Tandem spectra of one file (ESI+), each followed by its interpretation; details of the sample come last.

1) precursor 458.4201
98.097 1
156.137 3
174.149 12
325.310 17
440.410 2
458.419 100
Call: C27H56NO4+; most likely C27H55NO4 as [M+H]+. No structure assigned. Likely class: Fatty Acyls. tR 5.2 min.
Peak formulas, by exact mass: 98.097: C6H12N+; 156.137: C9H18NO+; 174.149: C9H20NO2+; 325.310: C21H41O2+; 440.410: C27H54NO3+ (H2O lost); 458.419: C27H56NO4+ precursor
Chance of each structure for C27H55NO4 [M+H]+: CCCCCCCCCCCCCCCCCC(=O)OC(C)CN(CC(C)O)CC(C)O (in silico), p=0.10; none of these, p=0.90

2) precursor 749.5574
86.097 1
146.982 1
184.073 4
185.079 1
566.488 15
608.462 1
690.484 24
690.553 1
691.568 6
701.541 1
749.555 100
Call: C41H79N2NaO6P+; most likely C41H79N2O6P as [M+Na]+. No structure assigned. Likely class: Sphingolipids. tR 5.7 min.
Peak formulas, by exact mass: 690.484: C38H70NNaO6P+ (C3H9N lost); 749.555: C41H79N2NaO6P+ precursor

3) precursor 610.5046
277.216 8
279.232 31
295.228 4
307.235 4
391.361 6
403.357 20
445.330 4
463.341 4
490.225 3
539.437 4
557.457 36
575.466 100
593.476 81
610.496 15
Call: C36H68NO6+; most likely C36H64O6 as [M+NH4]+. No structure assigned. tR 2.4 min.
Peak formulas, by exact mass: 277.216: C18H29O2+; 279.232: C18H31O2+; 403.357: C27H47O2+; 557.457: C36H61O4+ (2 H2O + NH3 lost); 575.466: C36H63O5+ (H2O + NH3 lost); 593.476: C36H65O6+ (NH3 lost)

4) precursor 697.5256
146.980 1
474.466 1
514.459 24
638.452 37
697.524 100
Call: [M+Na]+ of SM 32:1;O2, C37H75N2O6P. tR 5.2 min.
Peak formulas, by exact mass: 514.459: C32H61NNaO2+; 638.452: C34H66NNaO6P+ (C3H9N lost); 697.524: C37H75N2NaO6P+ precursor

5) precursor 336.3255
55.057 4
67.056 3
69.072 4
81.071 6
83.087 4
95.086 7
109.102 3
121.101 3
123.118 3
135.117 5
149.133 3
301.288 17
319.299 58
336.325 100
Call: Composition C22H42NO+; not identified further. tR 4.0 min.
Peak formulas, by exact mass: 81.071: C6H9+; 83.087: C6H11+; 95.086: C7H11+; 109.102: C8H13+; 121.101: C9H13+; 123.118: C9H15+; 135.117: C10H15+; 149.133: C11H17+; 301.288: C22H37+ (H2O + NH3 lost); 319.299: C22H39O+ (NH3 lost); 336.325: C22H42NO+ precursor

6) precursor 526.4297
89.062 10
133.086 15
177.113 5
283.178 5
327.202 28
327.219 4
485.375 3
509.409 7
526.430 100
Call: C27H60NO8+; most likely C27H56O8 as [M+NH4]+. No structure assigned. Likely class: Organooxygen compounds. tR 5.1 min.
Peak formulas, by exact mass: 327.202: C14H31O8+; 509.409: C27H57O8+ (NH3 lost); 526.430: C27H60NO8+ precursor

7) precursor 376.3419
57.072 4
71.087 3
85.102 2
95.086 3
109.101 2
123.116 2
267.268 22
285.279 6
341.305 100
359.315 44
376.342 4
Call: C21H46NO4+; most likely C21H42O4 as [M+NH4]+. No structure assigned. Likely class: Glycerolipids. tR 3.7 min.
Peak formulas, by exact mass: 267.268: C18H35O+; 285.279: C18H37O2+ (C3H9NO2 lost); 341.305: C21H41O3+ (H2O + NH3 lost); 359.315: C21H43O4+ (NH3 lost); 376.342: C21H46NO4+ precursor

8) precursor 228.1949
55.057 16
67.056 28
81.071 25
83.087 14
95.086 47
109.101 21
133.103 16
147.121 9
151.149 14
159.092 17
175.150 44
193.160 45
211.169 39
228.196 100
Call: Composition C13H26NO2+; not identified further. Likely class: Fatty Acyls. tR 3.4 min.
Peak formulas, by exact mass: 81.071: C6H9+; 95.086: C7H11+; 109.101: C8H13+; 151.149: C11H19+ (C2H7NO2 lost); 193.160: C13H21O+ (H2O + NH3 lost); 211.169: C13H23O2+ (NH3 lost); 228.196: C13H26NO2+ precursor

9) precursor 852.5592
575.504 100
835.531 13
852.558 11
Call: C43H83NO13P+; most likely C43H79O13P as [M+NH4]+. No structure assigned. Likely class: Glycerophospholipids. tR 5.3 min.
Peak formulas, by exact mass: 575.504: C37H67O4+; 835.531: C43H80O13P+ (NH3 lost); 852.558: C43H83NO13P+ precursor

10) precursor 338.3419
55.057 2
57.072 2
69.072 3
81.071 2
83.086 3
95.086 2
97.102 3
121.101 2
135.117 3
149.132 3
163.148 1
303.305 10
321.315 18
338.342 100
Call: Composition C22H44NO+; not identified further. Likely class: Fatty Acyls. tR 4.6 min.
Peak formulas, by exact mass: 81.071: C6H9+; 83.086: C6H11+; 95.086: C7H11+; 97.102: C7H13+; 121.101: C9H13+; 135.117: C10H15+; 149.132: C11H17+; 163.148: C12H19+; 303.305: C22H39+ (H2O + NH3 lost); 321.315: C22H41O+ (NH3 lost); 338.342: C22H44NO+ precursor

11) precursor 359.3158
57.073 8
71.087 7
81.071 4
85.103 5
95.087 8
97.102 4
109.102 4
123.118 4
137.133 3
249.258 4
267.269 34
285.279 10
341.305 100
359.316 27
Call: C21H42O4, [M+H]+: MG 18:0 or an isomer (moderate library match). The spectrum gives chain length, not branching or attachment site. Belongs to monoacylglycerol. tR 3.8 min.
Peak formulas, by exact mass: 95.087: C7H11+; 97.102: C7H13+; 109.102: C8H13+; 123.118: C9H15+; 137.133: C10H17+; 249.258: C18H33+; 267.269: C18H35O+ (C3H8O3 lost); 285.279: C18H37O2+ (C3H6O2 lost); 341.305: C21H41O3+ (H2O lost); 359.316: C21H43O4+ precursor

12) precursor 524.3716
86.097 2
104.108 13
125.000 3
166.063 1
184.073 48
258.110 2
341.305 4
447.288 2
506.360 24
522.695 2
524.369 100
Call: lysophosphatidylcholine; LPC 18:0; C26H54NO7P; [M+H]+. Branching and the place of the chain on the backbone are not determined. tR 2.5 min.
Peak formulas, by exact mass: 86.097: C5H12N+; 104.108: C5H14NO+; 125.000: C2H6O4P+; 184.073: C5H15NO4P+; 341.305: C21H41O3+; 506.360: C26H53NO6P+ (H2O lost); 524.369: C26H55NO7P+ precursor

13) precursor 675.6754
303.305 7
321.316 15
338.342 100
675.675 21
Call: Composition C44H87N2O2+; not identified further. Likely class: Fatty Acyls. tR 4.6 min.
Peak formulas, by exact mass: 303.305: C22H39+; 321.316: C22H41O+; 338.342: C22H44NO+; 675.675: C44H87N2O2+ precursor

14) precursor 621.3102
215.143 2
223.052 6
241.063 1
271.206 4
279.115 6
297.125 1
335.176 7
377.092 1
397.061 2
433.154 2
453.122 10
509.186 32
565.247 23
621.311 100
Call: C33H51O7P2+; most likely C33H50O7P2 as [M+H]+. No structure assigned. Likely class: Benzene and substituted derivatives. tR 5.0 min.
Peak formulas, by exact mass: 215.143: C15H19O+; 223.052: C11H12O3P+; 271.206: C19H27O+; 279.115: C15H20O3P+; 397.061: C17H19O7P2+; 433.154: C19H31O7P2+; 453.122: C21H27O7P2+; 509.186: C25H35O7P2+; 565.247: C29H43O7P2+ (C4H8 lost); 621.311: C33H51O7P2+ precursor
Chance of each structure for C33H50O7P2 [M+H]+: CC(C)(C)c1ccc(OP2OCC3(CO2)COP(=O)(Oc2ccc(C(C)(C)C)cc2C(C)(C)C)OC3)c(C(C)(C)C)c1, p=0.30; CC(C)(C)c1ccc(OP2(=O)OCC3(CO2)COP(=O)(c2ccc(C(C)(C)C)cc2C(C)(C)C)OC3)c(C(C)(C)C)c1 (in silico), p=0.04; none of these, p=0.66

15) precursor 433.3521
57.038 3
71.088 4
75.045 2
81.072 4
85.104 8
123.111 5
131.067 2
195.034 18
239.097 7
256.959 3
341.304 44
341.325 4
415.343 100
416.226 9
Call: Composition C24H49O6+; not identified further. This ion alone may not settle the call. tR 3.4 min.
Peak formulas, by exact mass: 341.304: C21H41O3+ (C3H8O3 lost); 415.343: C24H47O5+ (H2O lost)

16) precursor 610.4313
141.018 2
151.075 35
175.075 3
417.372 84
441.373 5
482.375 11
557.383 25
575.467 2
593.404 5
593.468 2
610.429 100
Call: C34H60NO8+; most likely C34H56O8 as [M+NH4]+. No structure assigned. Likely class: Prenol lipids. tR 3.1 min.
Peak formulas, by exact mass: 151.075: C9H11O2+; 417.372: C28H49O2+; 441.373: C30H49O2+; 482.375: C32H50O3+•; 557.383: C34H53O6+ (2 H2O + NH3 lost); 593.404: C34H57O8+ (NH3 lost); 610.429: C34H60NO8+ precursor
Chance of each structure for C34H56O8 [M+NH4]+: Cc1c(OC2OC(C(=O)O)C(O)C(O)C2O)cc2c(c1C)OC(C)(CCCC(C)CCCC(C)CCCC(C)C)CC2 (in silico), p=0.19; none of these, p=0.81

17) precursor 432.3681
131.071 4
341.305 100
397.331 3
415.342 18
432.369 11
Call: C24H50NO5+; most likely C24H46O5 as [M+NH4]+. No structure assigned. tR 4.4 min.
Peak formulas, by exact mass: 341.305: C21H41O3+ (C3H9NO2 lost); 415.342: C24H47O5+ (NH3 lost); 432.369: C24H50NO5+ precursor

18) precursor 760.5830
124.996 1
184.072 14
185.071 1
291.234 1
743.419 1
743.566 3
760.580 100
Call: PC 34:1, C42H82NO8P, [M+H]+; phosphatidylcholine by its class-specific fragments. tR 4.3 min.

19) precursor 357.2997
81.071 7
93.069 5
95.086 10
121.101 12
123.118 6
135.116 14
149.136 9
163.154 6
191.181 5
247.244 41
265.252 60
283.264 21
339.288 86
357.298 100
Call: C21H40O4, seen as [M+H]+: MG 18:1. Compound class: monoacylglycerol. tR 3.2 min.
Peak formulas, by exact mass: 93.069: C7H9+; 95.086: C7H11+; 121.101: C9H13+; 191.181: C14H23+; 265.252: C18H33O+ (C3H8O3 lost); 283.264: C18H35O2+ (C3H6O2 lost); 339.288: C21H39O3+ (H2O lost); 357.298: C21H41O4+ precursor

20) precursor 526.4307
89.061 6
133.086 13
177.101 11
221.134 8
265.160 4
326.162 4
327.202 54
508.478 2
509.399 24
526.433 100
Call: Composition C27H60NO8+; not identified further. Likely class: Organooxygen compounds. tR 3.1 min.
Peak formulas, by exact mass: 327.202: C14H31O8+; 526.433: C27H60NO8+ precursor

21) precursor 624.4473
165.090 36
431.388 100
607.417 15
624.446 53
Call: C35H62NO8+; most likely C35H58O8 as [M+NH4]+. No structure assigned. Likely class: Prenol lipids. tR 3.2 min.
Peak formulas, by exact mass: 165.090: C10H13O2+; 431.388: C29H51O2+; 607.417: C35H59O8+ (NH3 lost)
Chance of each structure for C35H58O8 [M+NH4]+: Cc1c(C)c2c(c(C)c1OC1OC(C(=O)O)C(O)C(O)C1O)CCC(C)(CCCC(C)CCCC(C)CCCC(C)C)O2 (in silico), p=0.23; none of these, p=0.77

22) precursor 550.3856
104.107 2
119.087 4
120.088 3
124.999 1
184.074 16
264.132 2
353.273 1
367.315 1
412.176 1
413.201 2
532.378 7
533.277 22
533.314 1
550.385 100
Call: Lipid: LPC 20:1 (C28H56NO7P, [M+H]+). tR 2.7 min.
Peak formulas, by exact mass: 104.107: C5H14NO+; 119.087: C9H11+; 124.999: C2H6O4P+; 184.074: C5H15NO4P+; 532.378: C28H55NO6P+ (H2O lost); 550.385: C28H57NO7P+ precursor

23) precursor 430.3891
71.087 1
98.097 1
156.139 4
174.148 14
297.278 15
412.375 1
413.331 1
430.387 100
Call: C25H52NO4+; most likely C25H51NO4 as [M+H]+. No structure assigned. Likely class: Fatty Acyls. tR 4.2 min.
Peak formulas, by exact mass: 98.097: C6H12N+; 156.139: C9H18NO+; 174.148: C9H20NO2+; 297.278: C19H37O2+; 430.387: C25H52NO4+ precursor
Chance of each structure for C25H51NO4 [M+H]+: CCCCCCCCCCCCCCCC(=O)OC(C)CN(CC(C)O)CC(C)O (in silico), p=0.17; none of these, p=0.83

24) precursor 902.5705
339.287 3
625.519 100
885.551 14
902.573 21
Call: C47H85NO13P+; most likely C47H81O13P as [M+NH4]+. No structure assigned. Likely class: Glycerophospholipids. tR 5.5 min.
Peak formulas, by exact mass: 885.551: C47H82O13P+ (NH3 lost); 902.573: C47H85NO13P+ precursor

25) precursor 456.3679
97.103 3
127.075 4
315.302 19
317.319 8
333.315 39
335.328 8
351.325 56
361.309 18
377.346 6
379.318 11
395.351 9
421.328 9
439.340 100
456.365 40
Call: C26H50NO5+; most likely C26H46O5 as [M+NH4]+. No structure assigned. Likely class: Fatty Acyls. tR 4.1 min.
Peak formulas, by exact mass: 127.075: C7H11O2+; 317.319: C23H41+; 333.315: C23H41O+; 351.325: C23H43O2+; 361.309: C24H41O2+ (C2H9NO3 lost); 395.351: C25H47O3+ (CH3NO2 lost); 439.340: C26H47O5+ (NH3 lost); 456.365: C26H50NO5+ precursor
Chance of each structure for C26H46O5 [M+NH4]+: CCCCCCCCCCCCCCCCCC=C1CC(CO)(COC(C)=O)OC1=O, p=0.46; none of these, p=0.54

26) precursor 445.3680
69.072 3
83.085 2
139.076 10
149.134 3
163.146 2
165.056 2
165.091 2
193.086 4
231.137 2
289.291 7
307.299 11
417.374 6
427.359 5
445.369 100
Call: Composition C29H49O3+; not identified further. tR 5.1 min.
Peak formulas, by exact mass: 83.085: C6H11+; 139.076: C8H11O2+; 165.091: C10H13O2+; 193.086: C11H13O3+; 231.137: C15H19O2+; 307.299: C21H39O+; 417.374: C28H49O2+ (CO lost); 427.359: C29H47O2+ (H2O lost); 445.369: C29H49O3+ precursor
Chance of each structure for C29H48O3 [M+H]+: CC(=CCC1=C(C)C(=O)C2(C)OC2(C)C1=O)CCCC(C)CCCC(C)CCCC(C)C, p=0.06; Cc1c(C)c2c(c(C=O)c1O)CCC(C)(CCCC(C)CCCC(C)CCCC(C)C)O2, p=0.04; none of these, p=0.90

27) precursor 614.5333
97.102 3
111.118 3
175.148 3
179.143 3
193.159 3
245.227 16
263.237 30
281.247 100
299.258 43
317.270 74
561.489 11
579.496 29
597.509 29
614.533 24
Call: C36H72NO6+; most likely C36H68O6 as [M+NH4]+. No structure assigned. tR 3.0 min.
Peak formulas, by exact mass: 245.227: C18H29+; 263.237: C18H31O+; 281.247: C18H33O2+; 299.258: C18H35O3+; 317.270: C18H37O4+; 561.489: C36H65O4+ (2 H2O + NH3 lost); 579.496: C36H67O5+ (H2O + NH3 lost); 597.509: C36H69O6+ (NH3 lost); 614.533: C36H72NO6+ precursor

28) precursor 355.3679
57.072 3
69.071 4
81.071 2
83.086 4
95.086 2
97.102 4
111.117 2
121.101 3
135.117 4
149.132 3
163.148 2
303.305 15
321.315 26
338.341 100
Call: Ion formula probably C22H47N2O+. tR 4.6 min.
Peak formulas, by exact mass: 135.117: C10H15+; 338.341: C22H44NO+ (NH3 lost)

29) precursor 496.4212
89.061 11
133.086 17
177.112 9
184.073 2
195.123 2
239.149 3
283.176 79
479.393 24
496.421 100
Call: C26H58NO7+; most likely C26H54O7 as [M+NH4]+. No structure assigned. Likely class: Organooxygen compounds. tR 2.5 min.
Peak formulas, by exact mass: 283.176: C12H27O7+; 479.393: C26H55O7+ (NH3 lost); 496.421: C26H58NO7+ precursor
Chance of each structure for C26H54O7 [M+NH4]+: 3,6,9,12,15,18-Hexaoxadotriacontan-1-ol, CCCCCCCCCCCCCCOCCOCCOCCOCCOCCOCCO, p=0.30; CCCCCCCCCCCCC(C)OCCOCCOCCOCCOCCOCCO (in silico), p=0.07; none of these, p=0.63

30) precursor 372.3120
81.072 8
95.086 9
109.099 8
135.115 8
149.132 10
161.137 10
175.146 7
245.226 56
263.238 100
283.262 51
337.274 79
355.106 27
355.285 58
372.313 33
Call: [M+NH4]+ of MG 18:2, C21H38O4. tR 2.5 min.
Peak formulas, by exact mass: 95.086: C7H11+; 149.132: C11H17+; 245.226: C18H29+; 263.238: C18H31O+; 283.262: C18H35O2+ (C3H7NO2 lost); 337.274: C21H37O3+ (H2O + NH3 lost); 355.285: C21H39O4+ (NH3 lost); 372.313: C21H42NO4+ precursor

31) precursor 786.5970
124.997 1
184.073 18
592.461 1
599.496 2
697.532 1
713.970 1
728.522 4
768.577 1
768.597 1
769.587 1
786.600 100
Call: Fragments are those of a phosphatidylcholine. Mass fits PC 36:2, C44H84NO8P, as [M+H]+. tR 5.2 min.
Peak formulas, by exact mass: 184.073: C5H15NO4P+; 728.522: C40H75NO8P+ (C4H10 lost); 786.600: C44H85NO8P+ precursor

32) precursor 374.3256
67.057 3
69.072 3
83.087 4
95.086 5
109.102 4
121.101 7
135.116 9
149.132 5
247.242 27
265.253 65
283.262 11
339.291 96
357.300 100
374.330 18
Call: [M+NH4]+ of MG 18:1, C21H40O4. tR 3.2 min.
Peak formulas, by exact mass: 95.086: C7H11+; 121.101: C9H13+; 135.116: C10H15+; 149.132: C11H17+; 247.242: C18H31+; 265.253: C18H33O+; 283.262: C18H35O2+ (C3H9NO2 lost); 339.291: C21H39O3+ (H2O + NH3 lost); 357.300: C21H41O4+ (NH3 lost); 374.330: C21H44NO4+ precursor

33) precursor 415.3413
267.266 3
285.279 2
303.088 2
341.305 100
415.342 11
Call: C24H47O5+; most likely C24H46O5 as [M+H]+. No structure assigned. tR 4.4 min.
Peak formulas, by exact mass: 341.305: C21H41O3+ (C3H6O2 lost); 415.342: C24H47O5+ precursor

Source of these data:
Organism or sample type: Homo sapiens
Study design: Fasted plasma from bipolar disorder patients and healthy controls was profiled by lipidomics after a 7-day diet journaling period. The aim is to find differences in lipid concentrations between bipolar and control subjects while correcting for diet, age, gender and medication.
Clinical group: healthy control
Material: fasted plasma
Method: positive mode QTOF
Data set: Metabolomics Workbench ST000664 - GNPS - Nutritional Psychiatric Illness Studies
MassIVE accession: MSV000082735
